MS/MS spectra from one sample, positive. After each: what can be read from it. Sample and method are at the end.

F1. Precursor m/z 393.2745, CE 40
375.2641; I=100 [C22H35N2O3+ loss of H2O] / 393.2730; I=76 [C22H37N2O4+ (precursor)] / 70.0658; I=69 [C4H8N+] / 357.2538; I=64 [C22H33N2O2+ loss of 2 H2O] / 67.0549; I=16 [C5H7+] / 87.0922; I=15 [C4H11N2+] / 72.0815; I=15 [C4H10N+] / 147.0804; I=15 [C10H11O+] / 201.0914; I=15 [C13H13O2+] / 328.2267; I=14 [C21H30NO2+ loss of CH7NO2] / 93.0704; I=14 [C7H9+] / 271.1685; I=12 / 175.0753; I=12 [C11H11O2+] / 79.0548; I=12 [C6H7+] / 376.2676; I=12 / 257.1126; I=12 / 88.0763; I=11 [C4H10NO+] / 81.0705; I=10 [C6H9+] / 145.0646; I=10 [C10H9O+] / 358.2441; I=9 / 91.0547; I=8 [C7H7+] / 375.2170; I=8 / 95.0862; I=8 [C7H11+] / 105.0702; I=8 [C8H9+] / 107.0858; I=8 [C8H11+] / 129.0699; I=7 [C10H9+] / 173.0962; I=7 [C12H13O+] / 121.1012; I=7 [C9H13+] / 55.0550; I=6 [C4H7+] / 243.1762; I=6 / 117.0702; I=6 [C9H9+] / 215.1073; I=6 [C14H15O2+] / 119.0853; I=6 [C9H11+] / 109.1011; I=6 [C8H13+] / 253.1580; I=6 / 159.0805; I=5 [C11H11O+]
What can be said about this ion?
Ion formula C22H37N2O4+; adduct and structure open. Elutes at 372 s.

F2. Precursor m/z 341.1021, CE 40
323.0910; I=100 [C19H15O5+ loss of H2O] / 295.0960; I=36 / 109.0649; I=34 [C7H9O+] / 323.2587; I=28 / 263.0703; I=26 [C17H11O3+ loss of C2H6O3] / 235.0756; I=25 [C16H11O2+] / 81.0702; I=19 [C6H9+] / 95.0860; I=17 [C7H11+] / 341.0993; I=16 [C19H17O6+ (precursor)] / 280.0727; I=14 [C17H12O4+•] / 265.0495; I=13 [C16H9O4+ loss of C3H8O2] / 111.0804; I=12 [C7H11O+] / 69.0706; I=11 [C5H9+] / 109.1015; I=11 / 324.0929; I=10 / 305.2480; I=10 / 95.0492; I=10 [C6H7O+] / 308.0692; I=10 / 93.0706; I=9 [C7H9+] / 257.0777; I=9 / 107.0856; I=9 [C8H11+] / 300.9714; I=9 / 121.1012; I=9 / 237.0543; I=8 [C15H9O3+] / 264.0772; I=8 / 220.0522; I=7 / 207.0806; I=7 [C15H11O+] / 235.0981; I=7 / 67.0548; I=7 [C5H7+] / 119.0853; I=6 [C9H11+] / 249.0543; I=6 [C16H9O3+ loss of C3H8O3] / 151.0396; I=6 [C8H7O3+] / 252.0782; I=6 / 281.0796; I=6 / 221.0595; I=5 [C15H9O2+] / 123.1167; I=5
What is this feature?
Likely formula C19H16O6 ([M+H]+, ion C19H17O6+). Elutes at 375 s.

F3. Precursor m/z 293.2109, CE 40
293.2110; I=100 [C18H29O3+ (precursor)] / 275.2003; I=55 [C18H27O2+ loss of H2O] / 81.0705; I=41 [C6H9+] / 95.0860; I=32 [C7H11+] / 93.0703; I=25 [C7H9+] / 67.0549; I=22 [C5H7+] / 107.0858; I=22 [C8H11+] / 79.0548; I=21 [C6H7+] / 69.0705; I=19 [C5H9+] / 109.1016; I=19 [C8H13+] / 55.0550; I=18 [C4H7+] / 105.0703; I=17 [C8H9+] / 262.0738; I=17 / 91.0547; I=16 [C7H7+] / 121.1012; I=13 [C9H13+] / 151.1117; I=13 [C10H15O+] / 95.0494; I=12 [C6H7O+] / 119.0859; I=11 [C9H11+] / 133.1015; I=11 [C10H13+] / 97.0651; I=10 [C6H9O+] / 123.1172; I=10 [C9H15+] / 131.0859; I=10 [C10H11+] / 83.0861; I=10 [C6H11+] / 147.1167; I=9 [C11H15+] / 149.0967; I=8 [C10H13O+] / 109.0651; I=8 [C7H9O+] / 57.0706; I=8 [C4H9+] / 97.1016; I=8 [C7H13+] / 159.1170; I=8 [C12H15+] / 145.1016; I=7 [C11H13+] / 261.1464; I=7 / 123.0809; I=7 [C8H11O+] / 125.0966; I=7 [C8H13O+] / 163.1124; I=7 [C11H15O+] / 135.1168; I=6 [C10H15+] / 55.0187; I=6 [C3H3O+]
What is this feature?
Ion formula C18H29O3+; adduct and structure open. Likely class: Fatty Acyls. Elutes at 375 s.

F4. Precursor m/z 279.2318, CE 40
279.2324; I=100 [C18H31O2+ (precursor)] / 81.0704; I=48 [C6H9+] / 95.0859; I=47 [C7H11+] / 67.0549; I=37 [C5H7+] / 109.1013; I=24 [C8H13+] / 261.2211; I=19 [C18H29O+ loss of H2O] / 93.0704; I=18 [C7H9+] / 149.0233; I=18 / 69.0705; I=17 [C5H9+] / 232.9281; I=14 / 79.0547; I=14 [C6H7+] / 107.0858; I=13 [C8H11+] / 55.0550; I=12 [C4H7+] / 219.0572; I=12 / 123.1168; I=12 [C9H15+] / 121.1014; I=12 [C9H13+] / 135.1170; I=12 [C10H15+] / 84.9602; I=11 / 201.0465; I=10 / 247.1298; I=10 / 158.9279; I=10 / 83.0858; I=8 [C6H11+] / 149.1322; I=7 [C11H17+] / 133.1008; I=7 [C10H13+] / 119.0861; I=6 [C9H11+] / 147.1168; I=6 [C11H15+] / 250.9377; I=6 / 243.2104; I=6 [C18H27+ loss of 2 H2O] / 57.0706; I=6 [C4H9+] / 91.0546; I=6 [C7H7+] / 80.9483; I=6 / 105.0707; I=5 [C8H9+] / 137.1324; I=5 [C10H17+] / 97.0651; I=5 [C6H9O+] / 98.9757; I=5 / 97.1015; I=5 [C7H13+]
What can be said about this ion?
Ion formula C18H31O2+; adduct and structure open. Elutes at 376 s.

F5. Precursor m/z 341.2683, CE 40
341.2677; I=100 [C20H37O4+ (precursor)] / 109.0651; I=92 [C7H9O+] / 323.2584; I=77 [C20H35O3+ loss of H2O] / 323.0913; I=75 / 81.0704; I=47 [C6H9+] / 214.9726; I=40 / 95.0860; I=39 [C7H11+] / 121.1012; I=29 [C9H13+] / 69.0706; I=28 [C5H9+] / 93.0703; I=27 [C7H9+] / 109.1014; I=27 [C8H13+] / 95.0496; I=26 [C6H7O+] / 111.0804; I=23 [C7H11O+] / 83.0861; I=23 [C6H11+] / 305.2480; I=22 [C20H33O2+ loss of 2 H2O] / 295.0957; I=19 / 67.0548; I=19 [C5H7+] / 107.0858; I=19 [C8H11+] / 263.0701; I=19 / 235.0742; I=18 / 55.0550; I=17 [C4H7+] / 119.0854; I=17 [C9H11+] / 105.0701; I=15 [C8H9+] / 57.0706; I=14 [C4H9+] / 79.0546; I=14 [C6H7+] / 149.1328; I=14 [C11H17+] / 123.1167; I=12 [C9H15+] / 308.0670; I=11 / 135.1170; I=10 [C10H15+] / 133.1008; I=10 [C10H13+] / 97.0650; I=9 [C6H9O+] / 220.0520; I=9 / 324.0939; I=9 / 265.0490; I=9 / 280.0736; I=8 / 176.1072; I=8
Which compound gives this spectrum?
Ion formula C20H37O4+; adduct and structure open. Elutes at 377 s.

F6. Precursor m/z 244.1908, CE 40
226.1802; I=100 [C13H24NO2+ loss of H2O] / 180.1747; I=15 [C12H22N+ loss of CH2O2 + H2O] / 83.0860; I=11 [C6H11+] / 163.1483; I=10 [C12H19+ loss of CH7NO3] / 81.0705; I=10 [C6H9+] / 95.0859; I=10 [C7H11+] / 215.9127; I=8 / 227.1836; I=8 / 55.0549; I=7 [C4H7+] / 62.9824; I=7 / 107.0859; I=7 [C8H11+] / 69.0705; I=6 [C5H9+] / 121.1015; I=6 [C9H13+] / 97.1017; I=6 [C7H13+] / 93.0705; I=6 [C7H9+] / 67.0549; I=4 [C5H7+] / 181.1595; I=4 [C12H21O+ loss of CH5NO2] / 198.1859; I=4 / 173.1330; I=4 / 79.0549; I=4 / 97.0651; I=4 / 230.1252; I=3 / 57.0707; I=3 / 111.0808; I=3 / 109.1014; I=3 / 208.1708; I=3 / 124.1120; I=3 / 105.0699; I=3 / 125.0966; I=2 / 215.8874; I=2 / 231.1599; I=2 / 84.9603; I=2 / 131.0862; I=2 / 91.0546; I=2 / 71.0864; I=2 / 114.0915; I=2
What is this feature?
Likely formula C13H25NO3 ([M+H]+, ion C13H26NO3+). Elutes at 379 s.
Structure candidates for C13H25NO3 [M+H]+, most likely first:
  13-amino-13-oxotridecanoic acid, NC(=O)CCCCCCCCCCCC(=O)O (in silico): 0.21
  not listed: 0.79

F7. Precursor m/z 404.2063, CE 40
105.0702; I=100 [C8H9+] / 121.0649; I=42 [C8H9O+] / 93.0704; I=15 [C7H9+] / 69.0342; I=12 [C4H5O+] / 267.1229; I=7 [C14H19O5+] / 147.0654; I=7 [C6H11O4+] / 387.1782; I=7 / 129.0550; I=6 [C6H9O3+] / 136.0618; I=6 / 268.0987; I=5 / 111.0442; I=5 [C6H7O2+] / 106.0736; I=4 / 83.0498; I=4 / 85.0290; I=3 / 216.0689; I=3 / 216.0424; I=2 / 119.0496; I=2 / 91.0549; I=2 / 55.0551; I=2 / 373.1966; I=2 / 81.0341; I=2 / 122.0682; I=2 / 79.0548; I=2 / 177.0551; I=2 / 57.0343; I=2 / 61.0291; I=1 / 95.0495; I=1 / 300.9706; I=1 / 62.9826; I=1 / 137.0457; I=1 / 145.0284; I=1 / 64.9782; I=1 / 99.0446; I=1 / 103.0548; I=1 / 386.2394; I=1
What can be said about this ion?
Ion formula C22H30NO6+; adduct and structure open. Elutes at 381 s.

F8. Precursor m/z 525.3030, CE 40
525.3036; I=100 [C26H46NaO9+ (precursor)] / 463.3033; I=7 [C25H44NaO6+ loss of CH2O3] / 507.2935; I=4 [C26H44NaO8+ loss of H2O] / 363.2513; I=4 [C20H36NaO4+] / 214.2481; I=3 / 185.0422; I=3 [C6H10NaO5+] / 381.2625; I=2 [C20H38NaO5+] / 293.2093; I=2 [C16H30NaO3+] / 214.2221; I=1 / 465.2829; I=1 [C24H42NaO7+ loss of C2H4O2] / 423.2686; I=1 / 445.2909; I=1 / 345.2388; I=1 / 64.9779; I=1 / 227.0522; I=1 / 300.9779; I=1 / 109.0648; I=1 [C7H9O+] / 321.2392; I=1 / 111.0807; I=1 [C7H11O+]
What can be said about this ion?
Likely formula C26H46O9 ([M+Na]+, ion C26H46NaO9+). Elutes at 382 s.

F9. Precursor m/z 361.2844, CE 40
361.2841; I=100 [C22H37N2O2+ (precursor)] / 72.0814; I=26 [C4H10N+] / 344.2580; I=26 [C22H34NO2+ loss of NH3] / 67.0549; I=14 [C5H7+] / 81.0704; I=12 [C6H9+] / 147.0804; I=10 [C10H11O+] / 290.2113; I=8 [C18H28NO2+ loss of C4H9N] / 163.0754; I=7 [C10H11O2+] / 273.1845; I=7 / 245.1899; I=6 [C17H25O+] / 175.0753; I=6 [C11H11O2+] / 129.0698; I=6 [C10H9+] / 69.0705; I=4 [C5H9+] / 151.0750; I=4 [C9H11O2+] / 161.0960; I=4 [C11H13O+] / 255.1743; I=4 / 91.0547; I=4 [C7H7+] / 105.0702; I=4 [C8H9+] / 175.1121; I=4 [C12H15O+] / 135.0803; I=4 [C9H11O+] / 55.0550; I=3 [C4H7+] / 109.1015; I=3 [C8H13+] / 95.0861; I=3 [C7H11+] / 143.0855; I=3 [C11H11+] / 133.0649; I=3 [C9H9O+] / 119.0855; I=3 [C9H11+] / 79.0548; I=3 [C6H7+] / 185.0961; I=3 [C13H13O+] / 123.1170; I=3 [C9H15+] / 157.1010; I=3 [C12H13+] / 227.1795; I=3 [C17H23+] / 171.1167; I=3 [C13H15+] / 131.0858; I=3 [C10H11+] / 70.0658; I=3 [C4H8N+] / 93.0702; I=3 [C7H9+] / 203.1066; I=3 [C13H15O2+]
Best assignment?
Ion formula C22H37N2O2+; adduct and structure open. Elutes at 382 s.

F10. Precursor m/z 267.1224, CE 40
121.0648; I=100 [C8H9O+] / 69.0341; I=51 [C4H5O+] / 93.0703; I=43 [C7H9+] / 57.0342; I=25 [C3H5O+] / 85.0289; I=21 [C4H5O2+] / 129.0547; I=19 [C6H9O3+] / 61.0291; I=17 [C2H5O2+] / 83.0496; I=17 [C5H7O+] / 147.0651; I=16 [C6H11O4+] / 91.0394; I=14 [C3H7O3+] / 111.0443; I=13 [C6H7O2+] / 105.0702; I=10 [C8H9+] / 214.1580; I=8 / 55.0550; I=7 [C4H7+] / 91.0545; I=7 [C7H7+] / 235.1304; I=6 / 81.0341; I=6 [C5H5O+] / 99.0443; I=4 [C5H7O2+] / 71.0497; I=4 [C4H7O+] / 107.0494; I=4 / 122.0685; I=3 / 73.0291; I=3 / 136.0618; I=3 / 87.0445; I=3 / 214.1837; I=3 / 249.1473; I=2 / 55.0188; I=2 / 53.0393; I=2 / 81.0705; I=2 / 94.0735; I=2 / 103.0393; I=2
Identity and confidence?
Ion formula C14H19O5+; adduct and structure open. Elutes at 382 s.
Structure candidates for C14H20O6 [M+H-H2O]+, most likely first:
  Cc1ccc(C2OC(CO)C(O)C(C(O)CO)O2)cc1: 0.06
  Cc1ccc(C2OCC(O)C(C(O)C(O)CO)O2)cc1: 0.06
  not listed: 0.88

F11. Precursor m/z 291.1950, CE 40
291.1946; I=100 [C18H27O3+ (precursor)] / 273.1847; I=28 [C18H25O2+ loss of H2O] / 135.0804; I=22 [C9H11O+] / 81.0704; I=17 [C6H9+] / 79.0548; I=16 [C6H7+] / 119.0857; I=15 [C9H11+] / 109.0651; I=13 [C7H9O+] / 91.0546; I=13 [C7H7+] / 131.0855; I=12 [C10H11+] / 217.1587; I=12 / 105.0702; I=11 [C8H9+] / 117.0700; I=11 [C9H9+] / 93.0703; I=10 [C7H9+] / 145.1011; I=10 [C11H13+] / 67.0549; I=10 [C5H7+] / 57.0343; I=10 / 147.0803; I=9 [C10H11O+] / 107.0858; I=9 [C8H11+] / 95.0859; I=9 [C7H11+] / 57.0707; I=8 / 55.0550; I=8 [C4H7+] / 161.0960; I=7 [C11H13O+] / 157.1013; I=7 [C12H13+] / 121.0648; I=6 [C8H9O+] / 149.0963; I=6 [C10H13O+] / 107.0493; I=6 [C7H7O+] / 129.0698; I=6 [C10H9+] / 143.0855; I=6 [C11H11+] / 55.0186; I=6 [C3H3O+] / 209.1287; I=5 / 69.0706; I=5 [C5H9+] / 83.0860; I=5 [C6H11+] / 121.1015; I=5 [C9H13+] / 133.1013; I=5 [C10H13+] / 109.1014; I=5 [C8H13+] / 159.1167; I=5 [C12H15+]
What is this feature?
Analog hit: FA 18:2;O3 | [M+H-2H2O]+ | delta -2.0157 | -H2. That gives C18H27O3+. Treat the relationship as a lead only. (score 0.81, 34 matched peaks). Elutes at 382 s.

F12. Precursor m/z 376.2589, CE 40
376.2591; I=100 [C21H34N3O3+ (precursor)] / 57.0706; I=24 [C4H9+] / 302.1863; I=15 [C17H24N3O2+ loss of C4H10O] / 209.1286; I=9 [C11H17N2O2+] / 292.2019; I=8 [C16H26N3O2+ loss of C5H8O] / 293.1853; I=7 / 275.1754; I=5 [C16H23N2O2+] / 125.0710; I=3 [C6H9N2O+] / 218.1290; I=3 [C12H16N3O+] / 126.0552; I=3 [C6H8NO2+] / 219.1123; I=2 / 208.1449; I=2 [C11H18N3O+] / 358.2480; I=1 / 214.9017; I=1 / 210.1121; I=1 [C11H16NO3+] / 191.1183; I=1 / 260.1511; I=1 / 300.9762; I=1 / 274.1909; I=1
Best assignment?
Ion formula C21H34N3O3+; adduct and structure open. Likely class: Benzene and substituted derivatives. Elutes at 382 s.

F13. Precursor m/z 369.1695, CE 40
105.0701; I=100 [C8H9+] / 269.1060; I=12 / 351.1838; I=10 / 229.0749; I=10 / 333.1734; I=9 / 56.9655; I=5 / 119.0493; I=4 [C8H7O+] / 213.0795; I=4 / 251.0965; I=4 / 106.0736; I=4 / 69.0341; I=3 / 241.1119; I=3 / 199.0642; I=3 / 247.0852; I=2 / 207.0665; I=2 / 211.0650; I=2 / 215.0849; I=2 / 287.1156; I=2 / 215.0584; I=2 / 79.0549; I=2 / 185.0969; I=2 / 81.0338; I=2 / 95.0499; I=2 / 55.0550; I=2 / 243.0909; I=1 / 231.0899; I=1 / 91.0548; I=1 / 121.0649; I=1 / 157.1017; I=1 / 225.0809; I=1 / 259.1213; I=1 / 110.9757; I=1 / 239.0957; I=1 / 142.0778; I=1 / 195.0696; I=1 / 93.0704; I=1
Identity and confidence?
Ion formula C22H25O5+; adduct and structure open. Another ion of the same compound would help confirm this. Elutes at 383 s.

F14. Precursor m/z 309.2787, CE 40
291.2679; I=100 [C20H35O+ loss of H2O] / 81.0705; I=83 [C6H9+] / 95.0860; I=60 [C7H11+] / 69.0705; I=59 [C5H9+] / 83.0497; I=57 [C5H7O+] / 55.0551; I=56 [C4H7+] / 291.1942; I=54 / 93.0704; I=46 [C7H9+] / 109.1015; I=35 [C8H13+] / 83.0861; I=34 [C6H11+] / 107.0858; I=32 [C8H11+] / 105.0700; I=30 [C8H9+] / 67.0548; I=29 [C5H7+] / 57.0706; I=27 [C4H9+] / 123.1169; I=27 [C9H15+] / 111.0807; I=25 [C7H11O+] / 97.1014; I=25 [C7H13+] / 79.0548; I=25 [C6H7+] / 109.0653; I=24 [C7H9O+] / 119.0855; I=23 [C9H11+] / 137.1323; I=23 [C10H17+] / 300.9857; I=23 / 91.0545; I=22 [C7H7+] / 309.2798; I=21 [C20H37O2+ (precursor)] / 277.2160; I=21 / 300.9421; I=20 / 135.1167; I=20 [C10H15+] / 273.1845; I=20 / 121.1009; I=20 [C9H13+] / 123.0805; I=18 [C8H11O+] / 295.1221; I=17 / 133.1012; I=15 [C10H13+] / 277.1784; I=15 / 57.0342; I=14 [C3H5O+] / 125.0961; I=14 [C8H13O+] / 95.0493; I=14 [C6H7O+]
What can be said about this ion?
Ion formula C20H37O2+; adduct and structure open. Elutes at 386 s.

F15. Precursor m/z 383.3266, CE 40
365.3158; I=100 [C22H41N2O2+ loss of H2O] / 72.0814; I=44 [C4H10N+] / 348.2896; I=22 [C22H38NO2+ loss of H2O + NH3] / 383.3248; I=16 [C22H43N2O3+ (precursor)] / 215.0506; I=12 / 81.0704; I=11 [C6H9+] / 95.0859; I=10 [C7H11+] / 366.3210; I=9 / 67.0549; I=8 [C5H7+] / 93.0702; I=7 [C7H9+] / 70.0658; I=6 [C4H8N+] / 55.0550; I=5 [C4H7+] / 365.2668; I=5 / 79.0549; I=5 [C6H7+] / 105.0701; I=5 [C8H9+] / 91.0546; I=4 [C7H7+] / 121.1014; I=4 [C9H13+] / 98.0604; I=4 / 109.1013; I=4 / 69.0705; I=3 / 107.0858; I=3 / 133.1014; I=3 / 147.1172; I=3 / 119.0858; I=3 / 300.9706; I=3 / 365.3695; I=2 / 73.0653; I=2 / 64.9780; I=2 / 83.0860; I=2 / 369.1548; I=2 / 57.0707; I=2 / 323.2565; I=2 / 349.2941; I=2 / 215.0257; I=2 / 85.0650; I=2 / 295.2230; I=2
What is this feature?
Likely formula C22H42N2O3 ([M+H]+, ion C22H43N2O3+). Elutes at 388 s.

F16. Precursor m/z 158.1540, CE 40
158.1538; I=100 [C9H20NO+ (precursor)] / 102.0916; I=32 [C5H12NO+ loss of C4H8] / 57.0706; I=11 [C4H9+] / 90.9771; I=3 / 131.0857; I=1 / 116.1076; I=1 / 103.0953; I=1
What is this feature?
Likely formula C9H19NO ([M+H]+, ion C9H20NO+). Elutes at 388 s.

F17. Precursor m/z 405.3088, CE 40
405.3081; I=100 [C22H42N2NaO3+ (precursor)] / 105.0702; I=24 [C8H9+] / 106.0736; I=11 / 121.0650; I=9 [C8H9O+] / 122.0684; I=5 / 93.0703; I=4 [C7H9+] / 286.0968; I=3 / 69.0340; I=3 [C4H5O+] / 226.0681; I=2 / 147.0652; I=2 / 388.1828; I=2 / 373.1975; I=2 / 268.1257; I=1 / 300.9743; I=1 / 387.2480; I=1 / 94.0734; I=1 / 83.0496; I=1 [C5H7O+] / 129.0544; I=1 [C6H9O3+] / 56.9655; I=1 / 267.1218; I=1 / 81.0702; I=1 / 111.0445; I=1 / 130.0578; I=1 / 64.9781; I=1 / 70.0376; I=1 / 81.0341; I=1 / 98.9757; I=1 / 55.0550; I=1 / 166.0393; I=1 / 57.0342; I=1 / 346.1223; I=1
Identity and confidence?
Likely formula C22H42N2O3 ([M+Na]+, ion C22H42N2NaO3+). Another ion of the same compound would help confirm this. Elutes at 388 s.

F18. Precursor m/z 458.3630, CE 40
440.3522; I=100 [C29H46NO2+ loss of H2O] / 458.3635; I=63 [C29H48NO3+ (precursor)] / 312.2685; I=27 [C22H34N+] / 274.1801; I=18 [C17H24NO2+] / 441.3568; I=11 / 422.3419; I=11 [C29H44NO+ loss of 2 H2O] / 394.3479; I=6 [C28H44N+ loss of CH2O2 + H2O] / 256.1690; I=6 / 158.0965; I=4 [C11H12N+] / 134.0958; I=4 / 105.0701; I=3 / 146.0959; I=3 / 72.0813; I=3 / 81.0702; I=3 / 238.1593; I=3 / 95.0856; I=3 / 174.1277; I=3 / 228.1742; I=3 / 286.1813; I=3 / 186.1276; I=2 / 440.2074; I=2 / 69.0703; I=2 / 313.2714; I=2 / 268.1684; I=2 / 396.3256; I=2 / 172.1122; I=2 / 340.2982; I=2 / 67.0547; I=2 / 148.1118; I=2 / 50.9301; I=2 / 300.9395; I=2 / 300.9796; I=2 / 352.2992; I=2 / 275.1835; I=1 / 328.2646; I=1 / 132.0806; I=1
Annotation?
Ion formula C29H48NO3+; adduct and structure open. Elutes at 389 s.

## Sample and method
Organism: Triticum aestivum
Instrument: Thermo Q Exactive HF-X Orbitrap
Run details: material: grain; extract: 80% methanol; method: positive polarity, C18; strain: Zhoumai 22; sample source: wheat grains; cultivar: ZM22
Dataset: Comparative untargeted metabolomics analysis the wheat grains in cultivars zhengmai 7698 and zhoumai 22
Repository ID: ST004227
